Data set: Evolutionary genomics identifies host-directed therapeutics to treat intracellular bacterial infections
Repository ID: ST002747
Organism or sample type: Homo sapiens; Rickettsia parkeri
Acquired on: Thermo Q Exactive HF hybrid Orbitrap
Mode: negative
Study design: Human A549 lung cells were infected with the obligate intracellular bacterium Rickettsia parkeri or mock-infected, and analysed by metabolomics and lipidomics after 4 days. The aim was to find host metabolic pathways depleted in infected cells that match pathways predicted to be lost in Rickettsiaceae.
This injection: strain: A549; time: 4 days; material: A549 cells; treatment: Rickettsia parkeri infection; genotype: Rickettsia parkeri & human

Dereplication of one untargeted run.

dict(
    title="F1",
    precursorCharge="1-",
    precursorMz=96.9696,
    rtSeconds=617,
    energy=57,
    msms=[(78.9590, 100, "O3P- (loss of H2O)"), (96.9694, 12, "H2O4P- (precursor)")]
)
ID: Ion formula H2O4P-; adduct and structure open. Possibly formed in the source.

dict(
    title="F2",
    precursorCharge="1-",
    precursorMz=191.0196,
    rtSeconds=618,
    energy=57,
    msms=[(111.0087, 100, "C5H3O3- (loss of CH4O4)"), (87.0088, 43, "C3H3O3-"), (102.9487, 40), (85.0295, 26, "C4H5O2-"), (191.0197, 23, "C6H7O7- (precursor)"), (146.9386, 15), (129.0194, 8, "C5H5O4- (loss of CH2O3)"), (87.9254, 8), (57.0344, 7, "C3H5O-"), (173.0090, 3, "C6H5O6- (loss of H2O)")]
)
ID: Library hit: Citric acid; C6H8O7; [M-H]-; O=C(O)CC(O)(CC(=O)O)C(=O)O. Class: Organic acids and derivatives / Carboxylic acids and derivatives.

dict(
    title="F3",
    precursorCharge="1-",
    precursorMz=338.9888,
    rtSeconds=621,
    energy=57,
    msms=[(78.9590, 100, "O3P-"), (96.9696, 71, "H2O4P-"), (338.9887, 26, "C6H13O12P2- (precursor)"), (241.0119, 15, "C6H10O8P- (loss of H3PO4)"), (158.9254, 5), (176.9363, 3)]
)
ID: Likely formula C6H14O12P2 ([M-H]-, ion C6H13O12P2-). Likely class: Organooxygen compounds.
Ranked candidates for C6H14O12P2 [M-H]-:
- Fosfructose, O=P(O)(O)OCC1OC(O)(COP(=O)(O)O)C(O)C1O: 30%
- 1,6-di-O-phosphono-fructose, O=C(COP(=O)(O)O)C(O)C(O)C(O)COP(=O)(O)O: 14%
- Fructose 2,6-bisphosphate, O=P(O)(O)OCC1OC(CO)(OP(=O)(O)O)C(O)C1O: 13%
- something else: 43%

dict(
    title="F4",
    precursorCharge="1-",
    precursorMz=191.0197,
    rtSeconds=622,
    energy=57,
    msms=[(111.0087, 100, "C5H3O3- (loss of CH4O4)"), (102.9487, 55), (87.0087, 47, "C3H3O3-"), (85.0295, 26, "C4H5O2-"), (191.0197, 21, "C6H7O7- (precursor)"), (146.9384, 20), (87.9253, 11), (129.0192, 7, "C5H5O4- (loss of CH2O3)"), (57.0344, 6, "C3H5O-"), (103.9202, 3)]
)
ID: [M-H]- of Citric acid (C6H8O7); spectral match. O=C(O)CC(O)(CC(=O)O)C(=O)O. Belongs to Organic acids and derivatives / Carboxylic acids and derivatives.

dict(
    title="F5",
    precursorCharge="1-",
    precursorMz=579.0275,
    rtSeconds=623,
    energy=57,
    msms=[(78.9590, 100, "O3P-"), (402.9950, 28, "C9H13N2O12P2-"), (579.0266, 22, "C15H21N2O18P2- (precursor)"), (158.9254, 21), (323.0284, 15, "C9H12N2O9P-"), (254.9912, 11, "C6H8O9P-"), (96.9697, 6, "H2O4P-"), (111.0201, 6, "C4H3N2O2-"), (403.0530, 3)]
)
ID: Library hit: Uridine 5'-diphosphoglucuronic acid; C15H22N2O18P2; [M-H]-; O=C(O)C1OC(OP(=O)(O)OP(=O)(O)OCC2OC(n3ccc(=O)[nH]c3=O)C(O)C2O)C(O)C(O)C1O. Regioisomers cannot be ruled out by MS2. Compound class: Nucleosides, nucleotides, and analogues / Pyrimidine nucleotides.

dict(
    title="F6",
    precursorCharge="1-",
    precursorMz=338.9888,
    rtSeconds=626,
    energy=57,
    msms=[(78.9590, 100, "O3P-"), (96.9696, 40, "H2O4P-"), (338.9887, 34, "C6H13O12P2- (precursor)"), (241.0119, 14, "C6H10O8P- (loss of H3PO4)"), (158.9254, 6), (320.9766, 3)]
)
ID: Level 3: related to the [M-H]- ion of Ribulose 1,5-bisphosphate, O=C(C(O)COP(=O)(O)O)C(O)COP(=O)(O)O, with +CH2O (+30.0106 Da). Formula C6H14O12P2, [M-H]-. The link is tentative.

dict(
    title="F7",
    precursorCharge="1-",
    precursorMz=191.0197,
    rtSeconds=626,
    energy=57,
    msms=[(111.0087, 100, "C5H3O3- (loss of CH4O4)"), (102.9487, 81), (87.0087, 47, "C3H3O3-"), (146.9385, 28), (85.0295, 28, "C4H5O2-"), (191.0196, 20, "C6H7O7- (precursor)"), (87.9252, 15), (129.0193, 8, "C5H5O4- (loss of CH2O3)"), (57.0344, 6, "C3H5O-"), (58.9588, 4)]
)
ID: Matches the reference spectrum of Citric acid. Formula C6H8O7, ion [M-H]-, structure O=C(O)CC(O)(CC(=O)O)C(=O)O. Belongs to Organic acids and derivatives / Carboxylic acids and derivatives.

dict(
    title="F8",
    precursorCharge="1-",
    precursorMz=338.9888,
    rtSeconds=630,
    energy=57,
    msms=[(78.9591, 100, "O3P-"), (96.9696, 62, "H2O4P-"), (338.9887, 31, "C6H13O12P2- (precursor)"), (241.0120, 15, "C6H10O8P- (loss of H3PO4)"), (158.9250, 6), (176.9357, 3)]
)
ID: Likely formula C6H14O12P2 ([M-H]-, ion C6H13O12P2-). Likely class: Organooxygen compounds.
Ranked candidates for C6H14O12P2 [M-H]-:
- Fosfructose, O=P(O)(O)OCC1OC(O)(COP(=O)(O)O)C(O)C1O: 30%
- 1,6-di-O-phosphono-fructose, O=C(COP(=O)(O)O)C(O)C(O)C(O)COP(=O)(O)O: 14%
- Fructose 2,6-bisphosphate, O=P(O)(O)OCC1OC(CO)(OP(=O)(O)O)C(O)C1O: 13%
- something else: 43%

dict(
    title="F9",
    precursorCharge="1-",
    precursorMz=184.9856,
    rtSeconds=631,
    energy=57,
    msms=[(78.9590, 100, "O3P-"), (96.9696, 72, "H2O4P- (loss of C3H4O3)"), (184.9852, 9, "C3H6O7P- (precursor)")]
)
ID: Likely formula C3H7O7P ([M-H]-, ion C3H6O7P-).
Ranked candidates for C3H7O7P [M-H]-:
- 3-phosphoglyceric acid, O=C(O)C(O)COP(=O)(O)O: 30%
- 2-phosphoglyceric acid, O=C(O)C(CO)OP(=O)(O)O: 25%
- phosphono 2,3-dihydroxypropanoate, O=C(OP(=O)(O)O)C(O)CO: 7%
- something else: 38%

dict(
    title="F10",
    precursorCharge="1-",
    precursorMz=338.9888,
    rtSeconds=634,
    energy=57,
    msms=[(78.9590, 100, "O3P-"), (96.9696, 59, "H2O4P-"), (338.9891, 23, "C6H13O12P2- (precursor)"), (241.0111, 12, "C6H10O8P- (loss of H3PO4)"), (158.9256, 4)]
)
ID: Likely formula C6H14O12P2 ([M-H]-, ion C6H13O12P2-). Likely class: Organooxygen compounds.
Ranked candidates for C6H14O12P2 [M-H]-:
- Fosfructose, O=P(O)(O)OCC1OC(O)(COP(=O)(O)O)C(O)C1O: 30%
- 1,6-di-O-phosphono-fructose, O=C(COP(=O)(O)O)C(O)C(O)C(O)COP(=O)(O)O: 14%
- Fructose 2,6-bisphosphate, O=P(O)(O)OCC1OC(CO)(OP(=O)(O)O)C(O)C1O: 13%
- something else: 43%

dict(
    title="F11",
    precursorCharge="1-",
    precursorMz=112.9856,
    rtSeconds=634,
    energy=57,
    msms=[(68.9957, 100, "CF3- (loss of CO2)"), (112.9851, 4, "C2F3O2- (precursor)"), (83.0797, 3), (51.0091, 3)]
)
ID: Likely formula C2HF3O2 ([M-H]-, ion C2F3O2-). Likely class: Carboxylic acids and derivatives.
Ranked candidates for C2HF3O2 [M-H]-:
- Trifluoroacetic acid, O=C(O)C(F)(F)F: 47%
- 2,2-difluoro-2-hydroxyacetyl fluoride, O=C(F)C(O)(F)F: 8%
- fluoro 2,2-difluoroacetate, O=C(OF)C(F)F: 4%
- something else: 41%

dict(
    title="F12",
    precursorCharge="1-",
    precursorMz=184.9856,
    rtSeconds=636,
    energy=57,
    msms=[(78.9590, 100, "O3P-"), (96.9697, 90, "H2O4P- (loss of C3H4O3)"), (184.9862, 11, "C3H6O7P- (precursor)")]
)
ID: Likely formula C3H7O7P ([M-H]-, ion C3H6O7P-).
Ranked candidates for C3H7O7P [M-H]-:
- 3-phosphoglyceric acid, O=C(O)C(O)COP(=O)(O)O: 21%
- 2-phosphoglyceric acid, O=C(O)C(CO)OP(=O)(O)O: 13%
- something else: 66%

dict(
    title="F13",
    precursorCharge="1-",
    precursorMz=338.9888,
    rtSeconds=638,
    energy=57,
    msms=[(78.9590, 100, "O3P-"), (96.9696, 68, "H2O4P-"), (338.9886, 32, "C6H13O12P2- (precursor)"), (241.0124, 14, "C6H10O8P- (loss of H3PO4)"), (158.9255, 7)]
)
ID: Likely formula C6H14O12P2 ([M-H]-, ion C6H13O12P2-). Likely class: Organooxygen compounds.
Ranked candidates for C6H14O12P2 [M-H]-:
- Fosfructose, O=P(O)(O)OCC1OC(O)(COP(=O)(O)O)C(O)C1O: 30%
- 1,6-di-O-phosphono-fructose, O=C(COP(=O)(O)O)C(O)C(O)C(O)COP(=O)(O)O: 14%
- Fructose 2,6-bisphosphate, O=P(O)(O)OCC1OC(CO)(OP(=O)(O)O)C(O)C1O: 13%
- something else: 43%

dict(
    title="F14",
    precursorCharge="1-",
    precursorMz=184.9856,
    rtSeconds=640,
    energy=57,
    msms=[(78.9590, 100, "O3P-"), (96.9696, 62, "H2O4P- (loss of C3H4O3)"), (184.9850, 7, "C3H6O7P- (precursor)")]
)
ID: Likely formula C3H7O7P ([M-H]-, ion C3H6O7P-).
Ranked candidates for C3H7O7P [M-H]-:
- 3-phosphoglyceric acid, O=C(O)C(O)COP(=O)(O)O: 38%
- 2-phosphoglyceric acid, O=C(O)C(CO)OP(=O)(O)O: 23%
- phosphono 2,3-dihydroxypropanoate, O=C(OP(=O)(O)O)C(O)CO: 5%
- something else: 34%

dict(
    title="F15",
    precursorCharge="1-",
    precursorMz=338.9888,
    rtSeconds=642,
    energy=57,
    msms=[(78.9590, 100, "O3P-"), (96.9696, 63, "H2O4P-"), (338.9884, 26, "C6H13O12P2- (precursor)"), (241.0116, 11, "C6H10O8P- (loss of H3PO4)"), (158.9254, 5), (176.9364, 3)]
)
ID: Likely formula C6H14O12P2 ([M-H]-, ion C6H13O12P2-). Likely class: Organooxygen compounds.
Ranked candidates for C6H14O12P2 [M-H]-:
- Fosfructose, O=P(O)(O)OCC1OC(O)(COP(=O)(O)O)C(O)C1O: 30%
- 1,6-di-O-phosphono-fructose, O=C(COP(=O)(O)O)C(O)C(O)C(O)COP(=O)(O)O: 14%
- Fructose 2,6-bisphosphate, O=P(O)(O)OCC1OC(CO)(OP(=O)(O)O)C(O)C1O: 13%
- something else: 43%

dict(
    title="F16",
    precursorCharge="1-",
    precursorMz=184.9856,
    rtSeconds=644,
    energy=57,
    msms=[(78.9590, 100, "O3P-"), (96.9696, 77, "H2O4P- (loss of C3H4O3)"), (184.9855, 10, "C3H6O7P- (precursor)")]
)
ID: Likely formula C3H7O7P ([M-H]-, ion C3H6O7P-).
Ranked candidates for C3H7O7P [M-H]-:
- 3-phosphoglyceric acid, O=C(O)C(O)COP(=O)(O)O: 14%
- 2-phosphoglyceric acid, O=C(O)C(CO)OP(=O)(O)O: 8%
- something else: 78%

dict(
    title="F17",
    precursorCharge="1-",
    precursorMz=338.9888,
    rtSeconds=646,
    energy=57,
    msms=[(78.9590, 100, "O3P-"), (96.9696, 79, "H2O4P-"), (338.9890, 36, "C6H13O12P2- (precursor)"), (241.0123, 15, "C6H10O8P- (loss of H3PO4)"), (158.9257, 4), (176.9360, 4), (302.6978, 3)]
)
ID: Likely formula C6H14O12P2 ([M-H]-, ion C6H13O12P2-). Likely class: Organooxygen compounds.
Ranked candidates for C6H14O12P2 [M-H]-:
- Fosfructose, O=P(O)(O)OCC1OC(O)(COP(=O)(O)O)C(O)C1O: 30%
- 1,6-di-O-phosphono-fructose, O=C(COP(=O)(O)O)C(O)C(O)C(O)COP(=O)(O)O: 14%
- Fructose 2,6-bisphosphate, O=P(O)(O)OCC1OC(CO)(OP(=O)(O)O)C(O)C1O: 13%
- something else: 43%

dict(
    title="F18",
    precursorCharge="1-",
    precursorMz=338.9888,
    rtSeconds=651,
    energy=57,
    msms=[(78.9590, 100, "O3P-"), (96.9696, 63, "H2O4P-"), (338.9884, 25, "C6H13O12P2- (precursor)"), (241.0123, 12, "C6H10O8P- (loss of H3PO4)"), (158.9247, 5), (176.9359, 3)]
)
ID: Likely formula C6H14O12P2 ([M-H]-, ion C6H13O12P2-). Likely class: Organooxygen compounds.
Ranked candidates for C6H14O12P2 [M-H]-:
- Fosfructose, O=P(O)(O)OCC1OC(O)(COP(=O)(O)O)C(O)C1O: 30%
- 1,6-di-O-phosphono-fructose, O=C(COP(=O)(O)O)C(O)C(O)C(O)COP(=O)(O)O: 14%
- Fructose 2,6-bisphosphate, O=P(O)(O)OCC1OC(CO)(OP(=O)(O)O)C(O)C1O: 13%
- something else: 43%

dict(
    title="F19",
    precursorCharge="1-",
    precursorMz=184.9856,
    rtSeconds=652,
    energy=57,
    msms=[(78.9590, 100, "O3P-"), (96.9696, 79, "H2O4P- (loss of C3H4O3)"), (184.9850, 11, "C3H6O7P- (precursor)")]
)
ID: Likely formula C3H7O7P ([M-H]-, ion C3H6O7P-).
Ranked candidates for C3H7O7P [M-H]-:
- 3-phosphoglyceric acid, O=C(O)C(O)COP(=O)(O)O: 30%
- 2-phosphoglyceric acid, O=C(O)C(CO)OP(=O)(O)O: 25%
- phosphono 2,3-dihydroxypropanoate, O=C(OP(=O)(O)O)C(O)CO: 7%
- something else: 38%

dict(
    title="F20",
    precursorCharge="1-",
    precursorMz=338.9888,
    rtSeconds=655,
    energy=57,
    msms=[(78.9591, 100, "O3P-"), (96.9696, 61, "H2O4P-"), (338.9892, 25, "C6H13O12P2- (precursor)"), (241.0113, 7, "C6H10O8P- (loss of H3PO4)"), (158.9249, 4), (102.9487, 3)]
)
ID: Likely formula C6H14O12P2 ([M-H]-, ion C6H13O12P2-). Likely class: Organooxygen compounds.
Ranked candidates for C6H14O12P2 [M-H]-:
- Fosfructose, O=P(O)(O)OCC1OC(O)(COP(=O)(O)O)C(O)C1O: 30%
- 1,6-di-O-phosphono-fructose, O=C(COP(=O)(O)O)C(O)C(O)C(O)COP(=O)(O)O: 14%
- Fructose 2,6-bisphosphate, O=P(O)(O)OCC1OC(CO)(OP(=O)(O)O)C(O)C1O: 13%
- something else: 43%

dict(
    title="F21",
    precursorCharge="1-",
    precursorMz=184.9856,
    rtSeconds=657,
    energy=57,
    msms=[(78.9590, 100, "O3P-"), (96.9696, 82, "H2O4P- (loss of C3H4O3)"), (184.9853, 10, "C3H6O7P- (precursor)")]
)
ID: Likely formula C3H7O7P ([M-H]-, ion C3H6O7P-).
Ranked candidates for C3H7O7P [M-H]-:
- 3-phosphoglyceric acid, O=C(O)C(O)COP(=O)(O)O: 20%
- 2-phosphoglyceric acid, O=C(O)C(CO)OP(=O)(O)O: 12%
- something else: 68%

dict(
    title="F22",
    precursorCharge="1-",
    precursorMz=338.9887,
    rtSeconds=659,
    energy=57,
    msms=[(78.9591, 100, "O3P-"), (96.9697, 57, "H2O4P-"), (338.9892, 25, "C6H13O12P2- (precursor)"), (241.0114, 10, "C6H10O8P- (loss of H3PO4)"), (158.9249, 4), (302.6998, 4)]
)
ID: Likely formula C6H14O12P2 ([M-H]-, ion C6H13O12P2-). Likely class: Organooxygen compounds.
Ranked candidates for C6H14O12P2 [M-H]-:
- Fosfructose, O=P(O)(O)OCC1OC(O)(COP(=O)(O)O)C(O)C1O: 30%
- 1,6-di-O-phosphono-fructose, O=C(COP(=O)(O)O)C(O)C(O)C(O)COP(=O)(O)O: 14%
- Fructose 2,6-bisphosphate, O=P(O)(O)OCC1OC(CO)(OP(=O)(O)O)C(O)C1O: 13%
- something else: 43%

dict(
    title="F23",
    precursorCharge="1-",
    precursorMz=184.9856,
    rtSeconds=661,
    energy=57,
    msms=[(78.9591, 100, "O3P-"), (96.9696, 74, "H2O4P- (loss of C3H4O3)"), (184.9859, 11, "C3H6O7P- (precursor)")]
)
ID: Likely formula C3H7O7P ([M-H]-, ion C3H6O7P-).
Ranked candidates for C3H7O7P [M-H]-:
- 3-phosphoglyceric acid, O=C(O)C(O)COP(=O)(O)O: 21%
- 2-phosphoglyceric acid, O=C(O)C(CO)OP(=O)(O)O: 13%
- something else: 66%

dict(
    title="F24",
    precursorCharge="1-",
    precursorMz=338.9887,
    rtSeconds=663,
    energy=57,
    msms=[(78.9591, 100, "O3P-"), (96.9695, 65, "H2O4P-"), (338.9896, 26, "C6H13O12P2- (precursor)"), (241.0115, 14, "C6H10O8P- (loss of H3PO4)"), (158.9255, 5), (176.9352, 4), (129.9192, 4), (302.6797, 4), (108.0682, 3), (120.0074, 3)]
)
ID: Likely formula C6H14O12P2 ([M-H]-, ion C6H13O12P2-). Likely class: Organooxygen compounds.
Ranked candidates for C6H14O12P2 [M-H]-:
- Fosfructose, O=P(O)(O)OCC1OC(O)(COP(=O)(O)O)C(O)C1O: 30%
- 1,6-di-O-phosphono-fructose, O=C(COP(=O)(O)O)C(O)C(O)C(O)COP(=O)(O)O: 14%
- Fructose 2,6-bisphosphate, O=P(O)(O)OCC1OC(CO)(OP(=O)(O)O)C(O)C1O: 13%
- something else: 43%

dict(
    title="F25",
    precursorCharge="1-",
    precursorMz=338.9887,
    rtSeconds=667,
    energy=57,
    msms=[(78.9590, 100, "O3P-"), (96.9695, 72, "H2O4P-"), (338.9888, 29, "C6H13O12P2- (precursor)"), (241.0113, 12, "C6H10O8P- (loss of H3PO4)"), (158.9246, 5), (168.9907, 5, "C3H6O6P-"), (146.9384, 4), (176.9355, 4), (156.9504, 4), (294.0605, 3)]
)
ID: Likely formula C6H14O12P2 ([M-H]-, ion C6H13O12P2-). Likely class: Organooxygen compounds.
Ranked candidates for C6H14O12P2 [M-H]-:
- Fosfructose, O=P(O)(O)OCC1OC(O)(COP(=O)(O)O)C(O)C1O: 30%
- 1,6-di-O-phosphono-fructose, O=C(COP(=O)(O)O)C(O)C(O)C(O)COP(=O)(O)O: 14%
- Fructose 2,6-bisphosphate, O=P(O)(O)OCC1OC(CO)(OP(=O)(O)O)C(O)C1O: 13%
- something else: 43%

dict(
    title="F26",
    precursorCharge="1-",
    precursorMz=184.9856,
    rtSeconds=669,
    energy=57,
    msms=[(78.9590, 100, "O3P-"), (96.9696, 69, "H2O4P- (loss of C3H4O3)"), (184.9856, 9, "C3H6O7P- (precursor)")]
)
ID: Likely formula C3H7O7P ([M-H]-, ion C3H6O7P-).
Ranked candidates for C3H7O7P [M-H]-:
- 3-phosphoglyceric acid, O=C(O)C(O)COP(=O)(O)O: 38%
- 2-phosphoglyceric acid, O=C(O)C(CO)OP(=O)(O)O: 20%
- phosphono 2,3-dihydroxypropanoate, O=C(OP(=O)(O)O)C(O)CO: 6%
- something else: 36%

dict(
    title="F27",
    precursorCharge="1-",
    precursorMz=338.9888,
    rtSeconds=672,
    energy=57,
    msms=[(78.9590, 100, "O3P-"), (96.9695, 60, "H2O4P-"), (338.9880, 19, "C6H13O12P2- (precursor)"), (241.0124, 10, "C6H10O8P- (loss of H3PO4)"), (158.9244, 6), (264.1861, 4), (102.9482, 4), (143.8927, 3), (159.1771, 3)]
)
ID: Likely formula C6H14O12P2 ([M-H]-, ion C6H13O12P2-). Likely class: Organooxygen compounds.
Ranked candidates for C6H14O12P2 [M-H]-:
- Fosfructose, O=P(O)(O)OCC1OC(O)(COP(=O)(O)O)C(O)C1O: 30%
- 1,6-di-O-phosphono-fructose, O=C(COP(=O)(O)O)C(O)C(O)C(O)COP(=O)(O)O: 14%
- Fructose 2,6-bisphosphate, O=P(O)(O)OCC1OC(CO)(OP(=O)(O)O)C(O)C1O: 13%
- something else: 43%

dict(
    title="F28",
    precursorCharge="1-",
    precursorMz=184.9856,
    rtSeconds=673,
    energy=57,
    msms=[(78.9590, 100, "O3P-"), (96.9696, 58, "H2O4P- (loss of C3H4O3)"), (184.9855, 10, "C3H6O7P- (precursor)"), (56.9304, 3)]
)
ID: Likely formula C3H7O7P ([M-H]-, ion C3H6O7P-).
Ranked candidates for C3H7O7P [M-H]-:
- 3-phosphoglyceric acid, O=C(O)C(O)COP(=O)(O)O: 14%
- 2-phosphoglyceric acid, O=C(O)C(CO)OP(=O)(O)O: 7%
- something else: 79%

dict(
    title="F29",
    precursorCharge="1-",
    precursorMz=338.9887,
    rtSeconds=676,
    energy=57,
    msms=[(78.9590, 100, "O3P-"), (96.9696, 71, "H2O4P-"), (338.9884, 28, "C6H13O12P2- (precursor)"), (241.0117, 12, "C6H10O8P- (loss of H3PO4)"), (158.9251, 7), (256.7197, 4), (166.1504, 4), (99.0227, 4)]
)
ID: Likely formula C6H14O12P2 ([M-H]-, ion C6H13O12P2-). Likely class: Organooxygen compounds.
Ranked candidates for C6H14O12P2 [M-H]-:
- Fosfructose, O=P(O)(O)OCC1OC(O)(COP(=O)(O)O)C(O)C1O: 30%
- 1,6-di-O-phosphono-fructose, O=C(COP(=O)(O)O)C(O)C(O)C(O)COP(=O)(O)O: 14%
- Fructose 2,6-bisphosphate, O=P(O)(O)OCC1OC(CO)(OP(=O)(O)O)C(O)C1O: 13%
- something else: 43%

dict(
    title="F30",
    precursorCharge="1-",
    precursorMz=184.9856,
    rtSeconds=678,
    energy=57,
    msms=[(78.9590, 100, "O3P-"), (96.9696, 72, "H2O4P- (loss of C3H4O3)"), (184.9852, 13, "C3H6O7P- (precursor)")]
)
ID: Likely formula C3H7O7P ([M-H]-, ion C3H6O7P-).
Ranked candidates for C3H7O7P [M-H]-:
- 3-phosphoglyceric acid, O=C(O)C(O)COP(=O)(O)O: 14%
- 2-phosphoglyceric acid, O=C(O)C(CO)OP(=O)(O)O: 9%
- phosphono 2,3-dihydroxypropanoate, O=C(OP(=O)(O)O)C(O)CO: 3%
- something else: 74%
